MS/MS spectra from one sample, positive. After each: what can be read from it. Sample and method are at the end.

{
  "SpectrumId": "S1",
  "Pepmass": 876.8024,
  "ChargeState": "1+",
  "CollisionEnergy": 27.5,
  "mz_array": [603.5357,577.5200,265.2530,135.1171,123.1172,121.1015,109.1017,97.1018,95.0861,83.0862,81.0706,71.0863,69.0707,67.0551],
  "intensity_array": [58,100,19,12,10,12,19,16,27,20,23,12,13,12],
  "ion": ["C39H71O4+","C37H69O4+","C18H33O+","C10H15+","C9H15+","C9H13+","C8H13+","C7H13+","C7H11+","C6H11+","C6H9+","C5H11+","C5H9+","C5H7+"]
}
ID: Lipid: TG 52:2 (C55H102O6, [M+NH4]+). Retention time: 22.3 min.

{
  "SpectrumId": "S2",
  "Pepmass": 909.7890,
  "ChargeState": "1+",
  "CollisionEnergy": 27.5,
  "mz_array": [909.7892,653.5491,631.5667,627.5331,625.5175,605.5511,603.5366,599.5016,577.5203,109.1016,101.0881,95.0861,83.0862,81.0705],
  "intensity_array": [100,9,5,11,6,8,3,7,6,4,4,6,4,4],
  "ion": ["C57H106NaO6+ precursor","C41H74NaO4+","","C39H72NaO4+","C39H70NaO4+","","","C37H68NaO4+","","C8H13+","","C7H11+","C6H11+","C6H9+"]
}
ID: Likely formula C57H106O6 ([M+Na]+, ion C57H106NaO6+). Likely class: Glycerolipids. Retention time: 22.3 min.

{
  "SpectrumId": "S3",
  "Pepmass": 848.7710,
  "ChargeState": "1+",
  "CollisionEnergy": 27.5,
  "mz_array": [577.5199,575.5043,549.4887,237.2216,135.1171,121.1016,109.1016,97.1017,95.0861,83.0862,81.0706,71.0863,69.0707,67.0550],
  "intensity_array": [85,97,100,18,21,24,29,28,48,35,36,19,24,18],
  "ion": ["C37H69O4+","C37H67O4+","C35H65O4+","C16H29O+","C10H15+","C9H13+","C8H13+","C7H13+","C7H11+","C6H11+","C6H9+","C5H11+","C5H9+","C5H7+"]
}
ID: Lipid: TG 50:2 (C53H98O6, [M+NH4]+). Only the total of carbons and double bonds is known. Retention time: 22.4 min.

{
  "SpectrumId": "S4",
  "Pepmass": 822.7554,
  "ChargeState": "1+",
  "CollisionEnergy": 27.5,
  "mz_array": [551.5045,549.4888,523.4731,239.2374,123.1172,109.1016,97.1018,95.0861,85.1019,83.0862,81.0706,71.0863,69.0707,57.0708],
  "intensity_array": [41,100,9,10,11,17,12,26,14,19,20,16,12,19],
  "ion": ["C35H67O4+","C35H65O4+","C33H63O4+","C16H31O+","C9H15+","C8H13+","C7H13+","C7H11+","C6H13+","C6H11+","C6H9+","C5H11+","C5H9+","C4H9+"]
}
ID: Level 3: TG 48:1 | C51H96O6 | [M+NH4]+. Retention time: 22.4 min.

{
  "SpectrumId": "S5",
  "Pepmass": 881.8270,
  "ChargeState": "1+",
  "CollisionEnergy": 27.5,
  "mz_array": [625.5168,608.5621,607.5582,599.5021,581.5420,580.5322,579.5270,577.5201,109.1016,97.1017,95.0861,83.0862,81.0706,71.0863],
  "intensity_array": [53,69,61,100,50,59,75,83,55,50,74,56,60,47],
  "ion": ["","C38H74NO4+","","C34H67N2O6+","","C36H70NO4+","","","C8H13+","C7H13+","C7H11+","C6H11+","C6H9+","C5H11+"]
}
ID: Composition C54H109N2O6+; not identified further. Another ion of the same compound would help confirm this. Retention time: 22.6 min.

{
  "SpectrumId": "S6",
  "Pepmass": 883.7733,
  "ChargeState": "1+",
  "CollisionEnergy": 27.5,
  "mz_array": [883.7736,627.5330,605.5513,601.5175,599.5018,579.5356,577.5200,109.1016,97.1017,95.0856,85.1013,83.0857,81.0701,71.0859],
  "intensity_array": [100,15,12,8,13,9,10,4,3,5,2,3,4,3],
  "ion": ["C55H104NaO6+ precursor","C39H72NaO4+","","C37H70NaO4+","C37H68NaO4+","","","C8H13+","C7H13+","C7H11+","C6H13+","C6H11+","C6H9+","C5H11+"]
}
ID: Likely formula C55H104O6 ([M+Na]+, ion C55H104NaO6+). Likely class: Glycerolipids. Retention time: 22.6 min.

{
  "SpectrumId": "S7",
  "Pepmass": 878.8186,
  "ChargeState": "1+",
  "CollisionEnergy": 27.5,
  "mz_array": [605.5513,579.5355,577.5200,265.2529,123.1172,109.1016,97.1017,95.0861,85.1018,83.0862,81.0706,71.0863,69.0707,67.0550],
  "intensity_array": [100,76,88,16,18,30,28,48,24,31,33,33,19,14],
  "ion": ["C39H73O4+","C37H71O4+","C37H69O4+","C18H33O+","C9H15+","C8H13+","C7H13+","C7H11+","C6H13+","C6H11+","C6H9+","C5H11+","C5H9+","C5H7+"]
}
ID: triacylglycerol; TG 52:1; C55H104O6; [M+NH4]+. Retention time: 22.7 min.

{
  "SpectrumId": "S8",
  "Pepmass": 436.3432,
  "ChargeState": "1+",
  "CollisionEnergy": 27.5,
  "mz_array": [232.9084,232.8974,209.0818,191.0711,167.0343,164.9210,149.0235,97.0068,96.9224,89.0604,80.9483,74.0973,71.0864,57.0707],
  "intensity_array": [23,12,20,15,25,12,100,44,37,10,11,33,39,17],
  "ion": ["","","C11H13O4+","C11H11O3+","C8H7O4+","","C8H5O3+","","","","","","C5H11+","C4H9+"]
}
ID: Composition C26H46NO4+; not identified further. Likely class: Benzene and substituted derivatives. Retention time: 23.0 min.

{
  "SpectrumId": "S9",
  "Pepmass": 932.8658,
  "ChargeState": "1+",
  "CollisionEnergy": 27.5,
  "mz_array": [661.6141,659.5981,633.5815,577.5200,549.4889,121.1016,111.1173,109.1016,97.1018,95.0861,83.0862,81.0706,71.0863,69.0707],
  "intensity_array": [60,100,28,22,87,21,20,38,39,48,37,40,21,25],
  "ion": ["C43H81O4+","C43H79O4+","","C37H69O4+","C35H65O4+","C9H13+","C8H15+","C8H13+","C7H13+","C7H11+","C6H11+","C6H9+","C5H11+","C5H9+"]
}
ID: [M+NH4]+ of TG 56:2, C59H110O6 (rule-based lipid annotation). Sum composition; the individual chains are not resolved. Retention time: 23.1 min.

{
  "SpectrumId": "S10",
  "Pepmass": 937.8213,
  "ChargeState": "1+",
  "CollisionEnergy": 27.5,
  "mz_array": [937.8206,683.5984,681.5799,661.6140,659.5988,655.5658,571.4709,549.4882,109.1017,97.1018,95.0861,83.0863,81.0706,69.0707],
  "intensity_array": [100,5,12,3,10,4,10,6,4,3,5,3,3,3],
  "ion": ["C59H110NaO6+ precursor","","C43H78NaO4+","","","C41H76NaO4+","C35H64NaO4+","","C8H13+","C7H13+","C7H11+","C6H11+","C6H9+","C5H9+"]
}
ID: Likely formula C59H110O6 ([M+Na]+, ion C59H110NaO6+). Likely class: Glycerolipids. Retention time: 23.1 min.

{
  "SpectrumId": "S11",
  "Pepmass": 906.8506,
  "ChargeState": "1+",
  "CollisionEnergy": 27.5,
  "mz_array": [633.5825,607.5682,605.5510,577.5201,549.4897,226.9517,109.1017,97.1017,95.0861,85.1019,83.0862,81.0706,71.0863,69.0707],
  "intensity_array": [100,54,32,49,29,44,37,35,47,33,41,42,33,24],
  "ion": ["C41H77O4+","C39H75O4+","C39H73O4+","C37H69O4+","C35H65O4+","","C8H13+","C7H13+","C7H11+","C6H13+","C6H11+","C6H9+","C5H11+","C5H9+"]
}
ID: triacylglycerol; TG 54:1; C57H108O6; [M+NH4]+. Retention time: 23.5 min.

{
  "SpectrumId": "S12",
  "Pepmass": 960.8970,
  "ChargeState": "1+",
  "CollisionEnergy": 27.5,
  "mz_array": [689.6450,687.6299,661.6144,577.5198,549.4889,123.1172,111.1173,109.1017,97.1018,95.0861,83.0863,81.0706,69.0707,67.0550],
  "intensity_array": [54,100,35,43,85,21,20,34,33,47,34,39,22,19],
  "ion": ["C45H85O4+","C45H83O4+","C43H81O4+","C37H69O4+","C35H65O4+","C9H15+","C8H15+","C8H13+","C7H13+","C7H11+","C6H11+","C6H9+","C5H9+","C5H7+"]
}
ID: Lipid: TG 58:2 (C61H114O6, [M+NH4]+). Retention time: 24.0 min.

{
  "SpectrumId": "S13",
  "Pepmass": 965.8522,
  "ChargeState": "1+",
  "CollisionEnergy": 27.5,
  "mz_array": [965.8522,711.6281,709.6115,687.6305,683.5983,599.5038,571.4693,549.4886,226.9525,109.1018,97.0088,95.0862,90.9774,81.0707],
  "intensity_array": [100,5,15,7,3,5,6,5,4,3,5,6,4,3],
  "ion": ["C61H114NaO6+ precursor","C45H84NaO4+","C45H82NaO4+","","","","","","","C8H13+","","C7H11+","","C6H9+"]
}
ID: Likely formula C61H114O6 ([M+Na]+, ion C61H114NaO6+). Retention time: 24.0 min.

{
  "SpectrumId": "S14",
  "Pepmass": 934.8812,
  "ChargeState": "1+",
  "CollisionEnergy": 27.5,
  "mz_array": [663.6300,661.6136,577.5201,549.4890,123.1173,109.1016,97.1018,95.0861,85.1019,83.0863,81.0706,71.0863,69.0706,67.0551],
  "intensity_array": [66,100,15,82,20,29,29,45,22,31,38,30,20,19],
  "ion": ["C43H83O4+","C43H81O4+","C37H69O4+","C35H65O4+","C9H15+","C8H13+","C7H13+","C7H11+","C6H13+","C6H11+","C6H9+","C5H11+","C5H9+","C5H7+"]
}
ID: triacylglycerol; TG 56:1; C59H112O6; [M+NH4]+. Retention time: 24.4 min.

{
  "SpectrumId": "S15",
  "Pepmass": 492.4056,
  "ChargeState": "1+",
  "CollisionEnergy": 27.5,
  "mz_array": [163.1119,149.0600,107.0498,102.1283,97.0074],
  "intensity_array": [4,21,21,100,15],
  "ion": ["C11H15O+","C9H9O2+","C7H7O+","",""]
}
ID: Ion formula probably C30H54NO4+. Retention time: 25.7 min.

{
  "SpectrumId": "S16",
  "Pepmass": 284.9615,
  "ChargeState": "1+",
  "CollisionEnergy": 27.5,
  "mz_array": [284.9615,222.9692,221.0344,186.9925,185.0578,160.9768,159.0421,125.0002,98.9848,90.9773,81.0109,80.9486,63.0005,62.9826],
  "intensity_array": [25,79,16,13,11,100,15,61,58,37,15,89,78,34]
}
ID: Best structure, with high confidence: Tris(2-chloroethyl) phosphate, O=P(OCCCl)(OCCCl)OCCCl (C6H12Cl3O4P, [M+H]+). Likely class: Organic phosphoric acids and derivatives. Retention time: 25.9 min.
Chance of each structure for C6H12Cl3O4P [M+H]+: Tris(2-chloroethyl) phosphate, O=P(OCCCl)(OCCCl)OCCCl, p=99% | other, p=1%

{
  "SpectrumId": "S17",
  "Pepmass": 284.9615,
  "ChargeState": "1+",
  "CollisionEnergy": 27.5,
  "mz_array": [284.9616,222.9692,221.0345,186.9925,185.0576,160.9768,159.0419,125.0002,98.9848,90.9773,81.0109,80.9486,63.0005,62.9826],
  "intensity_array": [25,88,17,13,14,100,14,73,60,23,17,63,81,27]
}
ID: Best structure, with high confidence: Tris(2-chloroethyl) phosphate, O=P(OCCCl)(OCCCl)OCCCl (C6H12Cl3O4P, [M+H]+). Likely class: Organic phosphoric acids and derivatives. Retention time: 26.9 min.
Chance of each structure for C6H12Cl3O4P [M+H]+: Tris(2-chloroethyl) phosphate, O=P(OCCCl)(OCCCl)OCCCl, p=99% | other, p=1%

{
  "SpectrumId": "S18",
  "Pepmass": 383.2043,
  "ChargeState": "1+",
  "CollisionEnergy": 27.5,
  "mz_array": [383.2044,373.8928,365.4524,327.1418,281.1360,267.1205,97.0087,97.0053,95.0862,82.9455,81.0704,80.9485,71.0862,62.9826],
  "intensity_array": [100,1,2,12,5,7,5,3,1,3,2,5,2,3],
  "ion": ["C18H32NaO7+ precursor","","","C14H24NaO7+ (C4H8 lost)","C13H22NaO5+","C12H20NaO5+","","","C7H11+","","C6H9+","","C5H11+",""]
}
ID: Tributyl citrate, CCCCOC(=O)CC(O)(CC(=O)OCCCC)C(=O)OCCCC or a close isomer (C18H32O7, [M+Na]+). Likely class: Carboxylic acids and derivatives. Retention time: 30.4 min.
Chance of each structure for C18H32O7 [M+Na]+: Tributyl citrate, CCCCOC(=O)CC(O)(CC(=O)OCCCC)C(=O)OCCCC, p=39% | tris(2-methylpropyl) 2-hydroxypropane-1,2,3-tricarboxylate, CC(C)COC(=O)CC(O)(CC(=O)OCC(C)C)C(=O)OCC(C)C, p=7% | other, p=54%

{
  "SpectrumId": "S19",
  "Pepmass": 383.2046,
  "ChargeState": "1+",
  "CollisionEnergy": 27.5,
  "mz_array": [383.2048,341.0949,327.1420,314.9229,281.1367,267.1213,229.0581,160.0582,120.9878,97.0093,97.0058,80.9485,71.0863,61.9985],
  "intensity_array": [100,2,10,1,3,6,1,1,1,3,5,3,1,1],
  "ion": ["C18H32NaO7+ precursor","","C14H24NaO7+ (C4H8 lost)","","C13H22NaO5+","C12H20NaO5+","","","","","","","C5H11+",""]
}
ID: Tributyl citrate, CCCCOC(=O)CC(O)(CC(=O)OCCCC)C(=O)OCCCC or a close isomer (C18H32O7, [M+Na]+). Likely class: Carboxylic acids and derivatives. Retention time: 31.8 min.
Chance of each structure for C18H32O7 [M+Na]+: Tributyl citrate, CCCCOC(=O)CC(O)(CC(=O)OCCCC)C(=O)OCCCC, p=40% | tris(2-methylpropyl) 2-hydroxypropane-1,2,3-tricarboxylate, CC(C)COC(=O)CC(O)(CC(=O)OCC(C)C)C(=O)OCC(C)C, p=7% | other, p=53%

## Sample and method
Sample origin: Homo sapiens
Instrument: Thermo Q Exactive Orbitrap
Method: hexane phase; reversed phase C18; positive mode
Material: Adipocyte spheroids
Time: day 19
Extract: hexane phase
Strain: TERT-hWA
Treatment: adipogenic differentiation cocktail
Study: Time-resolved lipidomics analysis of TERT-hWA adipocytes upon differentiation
